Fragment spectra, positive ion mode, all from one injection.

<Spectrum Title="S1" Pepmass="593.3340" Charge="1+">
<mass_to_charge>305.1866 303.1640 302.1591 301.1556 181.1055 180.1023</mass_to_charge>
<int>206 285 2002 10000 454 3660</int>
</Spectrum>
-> The ion is C33H45N4O6+. Likely class: Tetrapyrroles and derivatives. (p = 1.00). Retention time: 5.7 min.
Assigned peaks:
  180.1023 C10H14NO2+
  301.1556 C17H21N2O3+

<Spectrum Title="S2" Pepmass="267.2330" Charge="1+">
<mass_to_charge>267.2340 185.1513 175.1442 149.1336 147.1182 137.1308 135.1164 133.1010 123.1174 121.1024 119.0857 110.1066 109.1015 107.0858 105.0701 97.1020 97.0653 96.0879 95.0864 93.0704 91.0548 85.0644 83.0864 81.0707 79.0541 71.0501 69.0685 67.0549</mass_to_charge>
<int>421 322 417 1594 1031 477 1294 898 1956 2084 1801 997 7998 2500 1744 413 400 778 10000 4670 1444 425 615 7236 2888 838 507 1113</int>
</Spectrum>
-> The ion is C17H31O2+. (p = 0.99). Retention time: 5.0 min.
Assigned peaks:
  67.0549 C5H7+
  71.0501 C4H7O+
  79.0541 C6H7+
  81.0707 C6H9+
  83.0864 C6H11+
  85.0644 C5H9O+
  91.0548 C7H7+
  93.0704 C7H9+
  95.0864 C7H11+
  97.1020 C7H13+
  105.0701 C8H9+
  107.0858 C8H11+
  109.1015 C8H13+
  119.0857 C9H11+
  123.1174 C9H15+
  133.1010 C10H13+
  135.1164 C10H15+
  149.1336 C11H17+
  267.2340 C17H31O2+ precursor

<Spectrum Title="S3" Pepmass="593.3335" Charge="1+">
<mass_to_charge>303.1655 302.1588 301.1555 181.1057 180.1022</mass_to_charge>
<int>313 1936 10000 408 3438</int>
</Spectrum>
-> The ion is C33H45N4O6+. Likely class: Tetrapyrroles and derivatives. (p = 1.00). Retention time: 5.8 min.
Assigned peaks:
  180.1022 C10H14NO2+
  301.1555 C17H21N2O3+

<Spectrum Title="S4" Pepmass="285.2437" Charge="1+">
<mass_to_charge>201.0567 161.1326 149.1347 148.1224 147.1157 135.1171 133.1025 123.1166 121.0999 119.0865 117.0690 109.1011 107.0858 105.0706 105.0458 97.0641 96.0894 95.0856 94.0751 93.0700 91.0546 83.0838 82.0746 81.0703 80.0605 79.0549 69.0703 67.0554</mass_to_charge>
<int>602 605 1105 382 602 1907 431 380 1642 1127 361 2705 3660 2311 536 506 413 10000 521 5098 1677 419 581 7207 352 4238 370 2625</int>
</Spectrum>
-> The ion is C17H33O3+. (p = 0.99). Retention time: 5.0 min.
Assigned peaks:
  79.0549 C6H7+
  81.0703 C6H9+
  91.0546 C7H7+
  93.0700 C7H9+
  95.0856 C7H11+
  97.0641 C6H9O+
  105.0706 C8H9+
  107.0858 C8H11+
  109.1011 C8H13+
  119.0865 C9H11+
  135.1171 C10H15+

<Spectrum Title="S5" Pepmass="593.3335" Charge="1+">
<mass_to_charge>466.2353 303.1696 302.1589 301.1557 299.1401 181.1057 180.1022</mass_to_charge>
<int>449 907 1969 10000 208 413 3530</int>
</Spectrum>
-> C33H45N4O6+; most likely C33H44N4O6 as [M+H]+. No structure assigned. Likely class: Tetrapyrroles and derivatives. (p = 0.99). Retention time: 5.8 min.
Ranked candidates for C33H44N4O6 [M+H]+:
  Urobilinogen, CCC1=C(C)C(Cc2[nH]c(Cc3[nH]c(CC4NC(=O)C(C)=C4CC)c(C)c3CCC(=O)O)c(CCC(=O)O)c2C)NC1=O: 0.45
  something else: 0.55
Assigned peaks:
  180.1022 C10H14NO2+
  301.1557 C17H21N2O3+
  303.1696 C17H23N2O3+
  466.2353 C26H32N3O5+

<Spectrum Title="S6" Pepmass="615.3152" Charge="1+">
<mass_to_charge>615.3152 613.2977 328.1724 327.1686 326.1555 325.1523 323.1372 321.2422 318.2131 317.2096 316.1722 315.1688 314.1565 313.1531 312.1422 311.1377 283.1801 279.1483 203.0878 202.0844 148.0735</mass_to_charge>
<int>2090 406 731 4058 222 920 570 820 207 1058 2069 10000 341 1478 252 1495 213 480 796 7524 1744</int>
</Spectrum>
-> C33H44N4NaO6+; most likely C33H44N4O6 as [M+Na]+. No structure assigned. Likely class: Tetrapyrroles and derivatives. (p = 0.95). Retention time: 5.8 min.
Ranked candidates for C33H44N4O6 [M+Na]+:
  C=CC1=C(C)C(Cc2[nH]c(CC3=C(CCC(=O)O)C(C)C(=CC4NC(=O)C(C)C4CC)N3)c(CCC(=O)O)c2C)NC1=O: 0.14
  something else: 0.86
Assigned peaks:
  148.0735 C7H11NNaO+
  202.0844 C10H13NNaO2+
  279.1483 C16H20N2NaO+
  311.1377 C16H20N2NaO3+
  313.1531 C16H22N2NaO3+
  315.1688 C16H24N2NaO3+
  317.2096 C18H30NaO3+
  321.2422 C20H33O3+
  323.1372 C17H20N2NaO3+
  327.1686 C17H24N2NaO3+
  615.3152 C33H44N4NaO6+ precursor

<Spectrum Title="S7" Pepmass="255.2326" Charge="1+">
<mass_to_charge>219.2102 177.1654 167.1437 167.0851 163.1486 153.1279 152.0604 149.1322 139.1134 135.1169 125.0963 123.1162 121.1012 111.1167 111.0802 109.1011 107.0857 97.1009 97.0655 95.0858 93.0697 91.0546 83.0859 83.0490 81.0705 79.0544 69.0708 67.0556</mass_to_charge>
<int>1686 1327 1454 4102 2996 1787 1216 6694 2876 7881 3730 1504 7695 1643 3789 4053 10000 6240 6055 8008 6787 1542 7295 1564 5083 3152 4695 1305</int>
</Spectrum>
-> The ion is C16H31O2+. Likely class: Fatty Acyls. (p = 1.00). Retention time: 5.4 min.
Assigned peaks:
  69.0708 C5H9+
  79.0544 C6H7+
  81.0705 C6H9+
  83.0490 C5H7O+
  83.0859 C6H11+
  91.0546 C7H7+
  93.0697 C7H9+
  95.0858 C7H11+
  97.0655 C6H9O+
  97.1009 C7H13+
  107.0857 C8H11+
  109.1011 C8H13+
  111.0802 C7H11O+
  111.1167 C8H15+
  121.1012 C9H13+
  123.1162 C9H15+
  125.0963 C8H13O+
  135.1169 C10H15+
  153.1279 C10H17O+
  167.1437 C11H19O+
  219.2102 C16H27+

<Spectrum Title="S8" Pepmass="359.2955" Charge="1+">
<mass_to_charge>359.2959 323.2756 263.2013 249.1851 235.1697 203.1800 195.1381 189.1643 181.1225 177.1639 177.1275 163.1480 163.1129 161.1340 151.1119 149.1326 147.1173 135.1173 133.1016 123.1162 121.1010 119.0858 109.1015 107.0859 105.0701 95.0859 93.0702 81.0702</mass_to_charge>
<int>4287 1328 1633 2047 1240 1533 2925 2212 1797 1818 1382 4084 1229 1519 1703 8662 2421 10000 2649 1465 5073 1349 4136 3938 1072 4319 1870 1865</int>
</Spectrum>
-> The ion is C24H39O2+. Likely class: Steroids and steroid derivatives. (p = 1.00). Retention time: 5.8 min.
Assigned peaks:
  81.0702 C6H9+
  93.0702 C7H9+
  95.0859 C7H11+
  105.0701 C8H9+
  107.0859 C8H11+
  109.1015 C8H13+
  119.0858 C9H11+
  121.1010 C9H13+
  123.1162 C9H15+
  133.1016 C10H13+
  135.1173 C10H15+
  147.1173 C11H15+
  149.1326 C11H17+
  151.1119 C10H15O+
  163.1129 C11H15O+
  163.1480 C12H19+
  177.1275 C12H17O+
  177.1639 C13H21+
  181.1225 C11H17O2+
  189.1643 C14H21+
  195.1381 C12H19O2+
  203.1800 C15H23+
  235.1697 C15H23O2+
  249.1851 C16H25O2+
  263.2013 C17H27O2+
  359.2959 C24H39O2+ precursor

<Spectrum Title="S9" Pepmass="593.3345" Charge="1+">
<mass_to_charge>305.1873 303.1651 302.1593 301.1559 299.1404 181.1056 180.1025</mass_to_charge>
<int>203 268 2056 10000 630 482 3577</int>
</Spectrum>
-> The ion is C33H45N4O6+. Likely class: Tetrapyrroles and derivatives. (p = 1.00). Retention time: 5.7 min.
Assigned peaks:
  180.1025 C10H14NO2+
  299.1404 C17H19N2O3+
  301.1559 C17H21N2O3+

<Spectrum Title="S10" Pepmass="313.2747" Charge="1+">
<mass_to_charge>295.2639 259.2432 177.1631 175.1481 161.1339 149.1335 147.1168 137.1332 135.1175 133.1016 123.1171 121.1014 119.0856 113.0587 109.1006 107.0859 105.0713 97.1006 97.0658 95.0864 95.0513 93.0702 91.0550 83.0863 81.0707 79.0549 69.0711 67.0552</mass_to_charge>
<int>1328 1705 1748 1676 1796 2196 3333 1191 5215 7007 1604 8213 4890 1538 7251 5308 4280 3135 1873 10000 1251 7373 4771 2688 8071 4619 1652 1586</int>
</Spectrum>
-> Best ion formula, uncertain: C19H37O3+. (p = 0.51). Retention time: 5.8 min.
Assigned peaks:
  67.0552 C5H7+
  79.0549 C6H7+
  81.0707 C6H9+
  83.0863 C6H11+
  91.0550 C7H7+
  93.0702 C7H9+
  95.0864 C7H11+
  97.0658 C6H9O+
  97.1006 C7H13+
  107.0859 C8H11+
  109.1006 C8H13+
  119.0856 C9H11+
  121.1014 C9H13+
  123.1171 C9H15+
  133.1016 C10H13+
  135.1175 C10H15+
  137.1332 C10H17+
  147.1168 C11H15+
  149.1335 C11H17+
  259.2432 C19H31+
  295.2639 C19H35O2+

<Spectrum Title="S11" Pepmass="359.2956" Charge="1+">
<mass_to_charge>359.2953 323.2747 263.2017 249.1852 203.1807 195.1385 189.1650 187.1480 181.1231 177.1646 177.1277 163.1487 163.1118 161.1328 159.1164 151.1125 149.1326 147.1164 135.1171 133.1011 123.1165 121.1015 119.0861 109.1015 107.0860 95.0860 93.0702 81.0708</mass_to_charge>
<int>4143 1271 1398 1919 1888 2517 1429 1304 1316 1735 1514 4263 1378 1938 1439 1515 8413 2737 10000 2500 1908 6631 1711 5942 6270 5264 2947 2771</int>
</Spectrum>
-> The ion is C24H39O2+. (p = 1.00). Retention time: 5.8 min.
Assigned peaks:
  81.0708 C6H9+
  93.0702 C7H9+
  95.0860 C7H11+
  107.0860 C8H11+
  109.1015 C8H13+
  119.0861 C9H11+
  121.1015 C9H13+
  123.1165 C9H15+
  133.1011 C10H13+
  135.1171 C10H15+
  147.1164 C11H15+
  149.1326 C11H17+
  151.1125 C10H15O+
  159.1164 C12H15+
  161.1328 C12H17+
  163.1118 C11H15O+
  163.1487 C12H19+
  177.1277 C12H17O+
  177.1646 C13H21+
  181.1231 C11H17O2+
  187.1480 C14H19+
  189.1650 C14H21+
  195.1385 C12H19O2+
  203.1807 C15H23+
  249.1852 C16H25O2+
  263.2017 C17H27O2+
  323.2747 C24H35+
  359.2953 C24H39O2+ precursor

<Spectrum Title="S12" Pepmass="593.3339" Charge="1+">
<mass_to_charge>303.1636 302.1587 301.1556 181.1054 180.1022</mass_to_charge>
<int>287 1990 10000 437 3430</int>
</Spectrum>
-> The ion is C33H45N4O6+. (p = 1.00). Retention time: 5.7 min.
Assigned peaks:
  180.1022 C10H14NO2+
  301.1556 C17H21N2O3+

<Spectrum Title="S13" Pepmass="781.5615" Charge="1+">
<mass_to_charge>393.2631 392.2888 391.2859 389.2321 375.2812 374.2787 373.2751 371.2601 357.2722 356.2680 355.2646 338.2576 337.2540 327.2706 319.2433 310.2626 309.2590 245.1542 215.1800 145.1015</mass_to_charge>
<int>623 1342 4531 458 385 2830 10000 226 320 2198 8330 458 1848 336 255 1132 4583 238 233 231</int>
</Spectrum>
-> The ion is C48H77O8+. Likely class: Steroids and steroid derivatives. (p = 1.00). Retention time: 4.9 min.
Assigned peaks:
  309.2590 C23H33+
  337.2540 C24H33O+
  355.2646 C24H35O2+
  373.2751 C24H37O3+
  389.2321 C23H33O5+
  391.2859 C24H39O4+
  393.2631 C23H37O5+

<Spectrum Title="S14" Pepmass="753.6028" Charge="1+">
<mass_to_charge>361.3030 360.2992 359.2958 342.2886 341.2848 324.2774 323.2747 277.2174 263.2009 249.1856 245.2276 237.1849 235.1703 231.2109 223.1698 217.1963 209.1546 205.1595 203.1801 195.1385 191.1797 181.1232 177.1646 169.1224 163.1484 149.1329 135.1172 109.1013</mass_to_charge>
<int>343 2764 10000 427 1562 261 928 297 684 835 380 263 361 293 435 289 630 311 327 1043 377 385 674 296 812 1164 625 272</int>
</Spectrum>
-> The ion is C48H81O6+. Likely class: Steroids and steroid derivatives. (p = 1.00). Retention time: 5.9 min.
Assigned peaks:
  135.1172 C10H15+
  149.1329 C11H17+
  163.1484 C12H19+
  177.1646 C13H21+
  195.1385 C12H19O2+
  209.1546 C13H21O2+
  223.1698 C14H23O2+
  249.1856 C16H25O2+
  263.2009 C17H27O2+
  323.2747 C24H35+
  341.2848 C24H37O+
  359.2958 C24H39O2+

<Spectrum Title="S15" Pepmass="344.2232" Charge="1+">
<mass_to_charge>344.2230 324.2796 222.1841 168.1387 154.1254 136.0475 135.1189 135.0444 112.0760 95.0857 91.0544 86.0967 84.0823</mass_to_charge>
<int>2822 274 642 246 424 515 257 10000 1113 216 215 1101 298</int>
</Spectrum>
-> [M+H]+, C21H29NO3, C(C=Cc1ccc2c(c1)OCO2)CCCCCC(=O)N1CCCCC1, Piperolein B [level 2] Isomers are not excluded. Retention time: 5.8 min.
Assigned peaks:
  86.0967 C5H12N+
  91.0544 C7H7+ benzyl/tropylium
  112.0760 C6H10NO+
  135.0444 C8H7O2+
  344.2230 C21H30NO3+ precursor

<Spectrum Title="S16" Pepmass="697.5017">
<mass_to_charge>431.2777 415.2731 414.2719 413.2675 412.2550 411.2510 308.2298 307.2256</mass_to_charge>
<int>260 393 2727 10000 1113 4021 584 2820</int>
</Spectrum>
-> Unknown. Retention time: 5.0 min.

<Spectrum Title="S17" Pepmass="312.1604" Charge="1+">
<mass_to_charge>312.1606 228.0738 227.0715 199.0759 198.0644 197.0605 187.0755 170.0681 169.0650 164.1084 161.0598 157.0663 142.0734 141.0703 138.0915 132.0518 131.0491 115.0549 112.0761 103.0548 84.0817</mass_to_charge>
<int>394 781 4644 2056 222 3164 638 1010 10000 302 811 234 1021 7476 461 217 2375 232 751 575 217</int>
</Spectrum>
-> The ion is C19H22NO3+. Likely class: Benzodioxoles. (p = 1.00). Retention time: 5.2 min.
Assigned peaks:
  103.0548 C8H7+
  112.0761 C6H10NO+
  131.0491 C9H7O+
  138.0915 C8H12NO+
  141.0703 C11H9+
  161.0598 C10H9O2+
  169.0650 C12H9O+
  187.0755 C12H11O2+
  197.0605 C13H9O2+
  199.0759 C13H11O2+
  227.0715 C14H11O3+
  312.1606 C19H22NO3+ precursor

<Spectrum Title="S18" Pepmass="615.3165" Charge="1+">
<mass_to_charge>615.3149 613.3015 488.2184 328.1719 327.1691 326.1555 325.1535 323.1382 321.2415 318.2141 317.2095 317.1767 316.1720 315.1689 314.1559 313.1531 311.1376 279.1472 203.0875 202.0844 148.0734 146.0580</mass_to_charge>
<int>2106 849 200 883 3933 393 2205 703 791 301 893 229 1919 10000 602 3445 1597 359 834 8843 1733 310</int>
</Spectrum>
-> C33H44N4NaO6+; most likely C33H44N4O6 as [M+Na]+. No structure assigned. Likely class: Tetrapyrroles and derivatives. (p = 0.94). Retention time: 5.8 min.
Ranked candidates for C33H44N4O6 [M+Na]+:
  C=CC1=C(C)C(Cc2[nH]c(CC3=C(CCC(=O)O)C(C)C(=CC4NC(=O)C(C)C4CC)N3)c(CCC(=O)O)c2C)NC1=O: 0.14
  something else: 0.86
Assigned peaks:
  148.0734 C7H11NNaO+
  202.0844 C10H13NNaO2+
  311.1376 C16H20N2NaO3+
  313.1531 C16H22N2NaO3+
  315.1689 C16H24N2NaO3+
  317.2095 C18H30NaO3+
  325.1535 C17H22N2NaO3+
  327.1691 C17H24N2NaO3+
  615.3149 C33H44N4NaO6+ precursor

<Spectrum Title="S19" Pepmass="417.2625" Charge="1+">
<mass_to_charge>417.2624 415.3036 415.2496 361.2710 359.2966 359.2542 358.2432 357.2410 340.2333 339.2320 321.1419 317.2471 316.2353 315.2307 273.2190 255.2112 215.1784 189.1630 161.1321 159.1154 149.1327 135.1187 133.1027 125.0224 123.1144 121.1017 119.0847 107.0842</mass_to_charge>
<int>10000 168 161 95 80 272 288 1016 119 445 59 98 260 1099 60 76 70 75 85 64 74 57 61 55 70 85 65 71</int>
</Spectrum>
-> C23H38NaO5+; most likely C23H38O5 as [M+Na]+. No structure assigned. (p = 0.94). Retention time: 5.9 min.
Assigned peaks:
  121.1017 C9H13+
  149.1327 C11H17+
  161.1321 C12H17+
  255.2112 C19H27+
  273.2190 C17H30NaO+
  315.2307 C19H32NaO2+
  317.2471 C21H33O2+
  339.2320 C23H31O2+
  357.2410 C21H34NaO3+
  361.2710 C21H38NaO3+
  417.2624 C23H38NaO5+ precursor

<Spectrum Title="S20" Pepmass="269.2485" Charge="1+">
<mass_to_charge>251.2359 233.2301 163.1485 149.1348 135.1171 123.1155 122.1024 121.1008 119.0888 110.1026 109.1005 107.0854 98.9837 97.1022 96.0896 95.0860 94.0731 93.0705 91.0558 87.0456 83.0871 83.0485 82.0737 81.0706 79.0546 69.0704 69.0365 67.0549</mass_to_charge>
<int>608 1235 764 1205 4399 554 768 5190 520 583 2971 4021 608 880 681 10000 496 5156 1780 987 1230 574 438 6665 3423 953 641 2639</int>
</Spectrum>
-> The ion is C17H33O2+. (p = 1.00). Retention time: 5.5 min.
Assigned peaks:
  67.0549 C5H7+
  69.0704 C5H9+
  79.0546 C6H7+
  81.0706 C6H9+
  83.0485 C5H7O+
  93.0705 C7H9+
  95.0860 C7H11+
  97.1022 C7H13+
  107.0854 C8H11+
  109.1005 C8H13+
  121.1008 C9H13+
  135.1171 C10H15+

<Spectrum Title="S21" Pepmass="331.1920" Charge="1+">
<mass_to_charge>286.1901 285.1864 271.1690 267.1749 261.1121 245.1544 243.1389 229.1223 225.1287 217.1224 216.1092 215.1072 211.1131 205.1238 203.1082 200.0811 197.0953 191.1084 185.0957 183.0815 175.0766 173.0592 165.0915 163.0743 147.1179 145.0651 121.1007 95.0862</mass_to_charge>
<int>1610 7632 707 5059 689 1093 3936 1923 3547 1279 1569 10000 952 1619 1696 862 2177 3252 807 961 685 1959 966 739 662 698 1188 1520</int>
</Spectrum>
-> Formula C20H26O4, ion [M+H]+. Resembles carnosol (CC(C)c1cc2c(c(O)c1O)C13CCCC(C)(C)C1CC2OC3=O) but not peak for peak; possibly an isomer. Retention time: 5.2 min.
Assigned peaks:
  165.0915 C10H13O2+
  173.0592 C11H9O2+
  175.0766 C11H11O2+
  183.0815 C13H11O+
  211.1131 C15H15O+
  215.1072 C14H15O2+
  217.1224 C14H17O2+
  225.1287 C16H17O+
  229.1223 C15H17O2+
  243.1389 C16H19O2+
  245.1544 C16H21O2+
  261.1121 C15H17O4+
  267.1749 C19H23O+
  271.1690 C18H23O2+
  285.1864 C19H25O2+

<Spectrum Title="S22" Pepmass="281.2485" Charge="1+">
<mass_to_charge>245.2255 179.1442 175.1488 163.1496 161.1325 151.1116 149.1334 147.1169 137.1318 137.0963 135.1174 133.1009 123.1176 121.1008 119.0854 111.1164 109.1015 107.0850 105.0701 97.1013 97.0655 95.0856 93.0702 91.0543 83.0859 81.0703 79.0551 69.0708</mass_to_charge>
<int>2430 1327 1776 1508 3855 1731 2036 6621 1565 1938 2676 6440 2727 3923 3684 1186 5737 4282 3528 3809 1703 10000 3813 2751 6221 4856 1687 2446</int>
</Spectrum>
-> The ion is C18H33O2+. (p = 1.00). Retention time: 5.7 min.
Assigned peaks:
  69.0708 C5H9+
  79.0551 C6H7+
  81.0703 C6H9+
  83.0859 C6H11+
  91.0543 C7H7+
  93.0702 C7H9+
  95.0856 C7H11+
  97.0655 C6H9O+
  97.1013 C7H13+
  105.0701 C8H9+
  107.0850 C8H11+
  109.1015 C8H13+
  111.1164 C8H15+
  119.0854 C9H11+
  121.1008 C9H13+
  123.1176 C9H15+
  133.1009 C10H13+
  135.1174 C10H15+
  137.0963 C9H13O+
  137.1318 C10H17+
  147.1169 C11H15+
  149.1334 C11H17+
  151.1116 C10H15O+
  179.1442 C12H19O+

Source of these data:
Source: Homo sapiens
MS platform: maXis
Method: positive polarity, maXis Q-TOF
Material: homogenized human fecal material
Dataset: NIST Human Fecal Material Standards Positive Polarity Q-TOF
